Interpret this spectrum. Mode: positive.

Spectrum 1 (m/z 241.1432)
strong (>30%): 81.070 [C6H9+ (loss of C7H12O4)] 83.050 [C5H7O+ (loss of C8H14O3)] 95.086 [C7H11+ (loss of C6H10O4)] 99.044 [C5H7O2+ (loss of C8H14O2)] 109.065 [C7H9O+ (loss of C6H12O3)] 123.080 [C8H11O+ (loss of C5H10O3)] 137.059 [C8H9O2+ (loss of C5H12O2)] 151.075 [C9H11O2+ (loss of C4H10O2)]
medium (5-30%): 105.070 [C8H9+ (loss of C5H12O4)] 163.111 [C11H15O+ (loss of C2H6O3)]
What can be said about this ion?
Likely formula C13H20O4 ([M+H]+, ion C13H21O4+). RT = 1.8 min.
Chance of each structure for C13H20O4 [M+H]+: tridecane-2,5,8,11-tetrone, CCC(=O)CCC(=O)CCC(=O)CCC(C)=O, p=0.45; something else, p=0.55

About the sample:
Sample origin: Streptomyces sp.
Acquired on: Q Exactive HF
Study design: Non-targeted metabolomics of extracts from Streptomyces isolates, intended for natural product discovery in a teaching class. Extracts of several isolates are compared with a media blank and a QC mix.
Title: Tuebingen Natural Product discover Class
Keywords: Natural compounds, Streptomyces
